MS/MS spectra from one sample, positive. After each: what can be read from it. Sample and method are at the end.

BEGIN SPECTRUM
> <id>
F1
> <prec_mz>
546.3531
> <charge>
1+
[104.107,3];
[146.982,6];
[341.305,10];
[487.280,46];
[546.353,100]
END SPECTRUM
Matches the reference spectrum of LPC 18:0: C26H54NO7P, ion [M+Na]+. Belongs to lysophosphatidylcholine. Observed at 2.2 min.
Peaks: 104.107 C5H14NO+; 146.982 C2H5NaO4P+; 341.305 C21H41O3+; 487.280 C23H45NaO7P+; 546.353 C26H54NNaO7P+ (precursor)

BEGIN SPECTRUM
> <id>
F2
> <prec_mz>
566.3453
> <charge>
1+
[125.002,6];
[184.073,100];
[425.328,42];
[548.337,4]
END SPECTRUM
Composition C27H53NO9P+; not identified further. Class: Glycerophospholipids. Observed at 2.4 min.
Peaks: 425.328 C25H45O5+; 548.337 C27H51NO8P+

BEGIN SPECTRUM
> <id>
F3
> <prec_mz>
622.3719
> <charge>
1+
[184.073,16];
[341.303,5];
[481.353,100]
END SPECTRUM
Composition C30H57NO10P+; not identified further. Class: Glycerophospholipids. Observed at 2.6 min.
Peaks: 481.353 C28H49O6+

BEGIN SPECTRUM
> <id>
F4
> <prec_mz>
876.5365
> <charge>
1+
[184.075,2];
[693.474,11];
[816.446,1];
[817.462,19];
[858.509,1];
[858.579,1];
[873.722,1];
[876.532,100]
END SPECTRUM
Likely formula C46H80NO11P ([M+Na]+, ion C46H80NNaO11P+). Class: Glycerophospholipids. Observed at 2.9 min.
Ranked candidates for C46H80NO11P [M+Na]+: PC(18:4(6Z,9Z,12Z,15Z)/PGF1alpha), CCC=CCC=CCC=CCC=CCCCCC(=O)OCC(COP(=O)([O-])OCC[N+](C)(C)C)OC(=O)CCCCCCC1C(O)CC(O)C1C=CC(O)CCCCC 17%; CCCCCC=CCC=CCCCCCCCC(=O)OC(COC(=O)CCCC=CCC1C(O)CC(=O)C1C=CC(O)CCCCC)COP(=O)([O-])OCC[N+](C)(C)C 5%; CCCCCC=CCC=CCC=CCC(O)C(O)CCCC(=O)OC(COC(=O)CCCCCCCCc1oc(CCC)c(C)c1C)COP(=O)([O-])OCC[N+](C)(C)C 4%; CCCCCC=CCC=CCC=CCC(O)C(O)CCCC(=O)OCC(COP(=O)([O-])OCC[N+](C)(C)C)OC(=O)CCCCCCCCc1oc(CCC)c(C)c1C 4%; something else 70%
Peaks: 817.462 C43H71NaO11P+; 876.532 C46H80NNaO11P+ (precursor)

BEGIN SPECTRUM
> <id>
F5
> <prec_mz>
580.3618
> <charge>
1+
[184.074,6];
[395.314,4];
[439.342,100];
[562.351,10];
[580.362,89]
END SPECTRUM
Composition C28H55NO9P+; not identified further. Class: Glycerophospholipids. Observed at 2.9 min.
Peaks: 395.314 C24H43O4+; 439.342 C26H47O5+; 562.351 C28H53NO8P+; 580.362 C28H55NO9P+ (precursor)

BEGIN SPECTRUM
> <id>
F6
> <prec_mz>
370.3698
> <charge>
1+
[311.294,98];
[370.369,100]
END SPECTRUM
Composition C23H48NO2+; not identified further. Observed at 3.7 min.
Peaks: 311.294 C20H39O2+; 370.369 C23H48NO2+ (precursor)

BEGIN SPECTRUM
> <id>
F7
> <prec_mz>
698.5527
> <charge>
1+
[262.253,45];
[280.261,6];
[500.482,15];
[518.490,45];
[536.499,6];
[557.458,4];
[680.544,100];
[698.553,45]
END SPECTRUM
Likely formula C40H75NO8 ([M+H]+, ion C40H76NO8+). Class: Sphingolipids. Observed at 4.3 min.
Peaks: 262.253 C18H32N+; 518.490 C38H62+•; 680.544 C40H74NO7+; 698.553 C40H76NO8+ (precursor)

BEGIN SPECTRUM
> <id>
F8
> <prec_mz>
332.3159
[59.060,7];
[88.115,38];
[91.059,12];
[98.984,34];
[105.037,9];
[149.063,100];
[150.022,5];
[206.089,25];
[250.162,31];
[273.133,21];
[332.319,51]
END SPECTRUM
No annotation. Observed at 4.7 min.

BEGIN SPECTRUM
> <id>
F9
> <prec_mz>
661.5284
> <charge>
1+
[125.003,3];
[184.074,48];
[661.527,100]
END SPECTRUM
Level 3: SM 31:1;O2 | C36H73N2O6P | [M+H]+. Observed at 4.8 min.

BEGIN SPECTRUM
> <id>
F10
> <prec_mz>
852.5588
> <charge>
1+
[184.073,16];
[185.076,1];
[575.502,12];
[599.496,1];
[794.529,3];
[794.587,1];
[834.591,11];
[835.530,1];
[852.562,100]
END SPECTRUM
Lipid: PI 34:2 (C43H79O13P, [M+NH4]+). Only the total of carbons and double bonds is known. Observed at 5.2 min.
Peaks: 575.502 C37H67O4+; 835.530 C43H80O13P+; 852.562 C43H83NO13P+ (precursor)

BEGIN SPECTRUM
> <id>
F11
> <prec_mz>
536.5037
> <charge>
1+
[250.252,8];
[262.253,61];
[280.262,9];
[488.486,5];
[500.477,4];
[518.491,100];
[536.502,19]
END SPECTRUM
Composition C34H66NO3+; not identified further. Class: Sphingolipids. Observed at 5.2 min.
Peaks: 250.252 C17H32N+; 262.253 C18H32N+; 280.262 C18H34NO+; 488.486 C33H62NO+; 518.491 C34H64NO2+; 536.502 C34H66NO3+ (precursor)

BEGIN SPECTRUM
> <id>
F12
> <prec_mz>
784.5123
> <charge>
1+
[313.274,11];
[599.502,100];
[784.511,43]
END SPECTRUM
Composition C42H75NO10P+; not identified further. Class: Glycerophospholipids. Observed at 5.2 min.
Peaks: 313.274 C19H37O3+; 599.502 C39H67O4+; 784.511 C42H75NO10P+ (precursor)

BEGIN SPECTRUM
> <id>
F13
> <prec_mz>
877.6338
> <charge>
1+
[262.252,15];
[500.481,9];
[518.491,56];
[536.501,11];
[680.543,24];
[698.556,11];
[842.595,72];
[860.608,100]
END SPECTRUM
Likely formula C46H85NO13 ([M+NH4]+, ion C46H89N2O13+). Class: Sphingolipids. Observed at 5.3 min.
Peaks: 262.252 C18H32N+; 518.491 C34H64NO2+; 698.556 C40H76NO8+; 860.608 C46H86NO13+

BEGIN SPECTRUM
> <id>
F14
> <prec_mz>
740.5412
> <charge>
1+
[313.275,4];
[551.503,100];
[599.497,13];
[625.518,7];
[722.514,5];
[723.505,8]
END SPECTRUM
Lipid: PG 32:0 (C38H75O10P, [M+NH4]+). Observed at 5.5 min.
Peaks: 313.275 C19H37O3+; 551.503 C35H67O4+; 625.518 C34H74O7P+

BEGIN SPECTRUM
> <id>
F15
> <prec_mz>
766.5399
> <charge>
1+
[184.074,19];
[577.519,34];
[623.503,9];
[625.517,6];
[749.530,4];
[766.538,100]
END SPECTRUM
Level 4: C43H77NO8P+. Observed at 5.5 min.
Peaks: 577.519 C37H69O4+; 766.538 C43H77NO8P+ (precursor)

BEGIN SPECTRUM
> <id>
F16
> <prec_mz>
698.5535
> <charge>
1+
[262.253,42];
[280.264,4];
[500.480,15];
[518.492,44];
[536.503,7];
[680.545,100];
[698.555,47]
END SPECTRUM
Likely formula C40H75NO8 ([M+H]+, ion C40H76NO8+). Class: Sphingolipids. Observed at 5.6 min.
Peaks: 262.253 C18H32N+; 280.264 C18H34NO+; 518.492 C34H64NO2+; 536.503 C34H66NO3+; 680.545 C40H74NO7+; 698.555 C40H76NO8+ (precursor)

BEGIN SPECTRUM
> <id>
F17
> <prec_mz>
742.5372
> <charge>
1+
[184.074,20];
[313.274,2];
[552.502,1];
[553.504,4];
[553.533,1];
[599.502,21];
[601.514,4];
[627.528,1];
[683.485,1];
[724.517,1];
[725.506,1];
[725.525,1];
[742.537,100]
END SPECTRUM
Composition C41H77NO8P+; not identified further. Class: Glycerophospholipids. Observed at 5.7 min.
Peaks: 313.274 C19H37O3+; 552.502 C34H66NO4+; 553.533 C39H69O+; 599.502 C39H67O4+; 742.537 C41H77NO8P+ (precursor)

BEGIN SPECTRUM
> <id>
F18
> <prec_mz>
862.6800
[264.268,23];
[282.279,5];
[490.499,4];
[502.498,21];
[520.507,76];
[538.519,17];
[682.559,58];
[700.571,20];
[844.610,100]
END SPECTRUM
No annotation. Observed at 5.7 min.

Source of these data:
Organism or sample type: Mus musculus
Material: kidney
Genotype: db/m
Health: control
Enos background: +/+
Dataset: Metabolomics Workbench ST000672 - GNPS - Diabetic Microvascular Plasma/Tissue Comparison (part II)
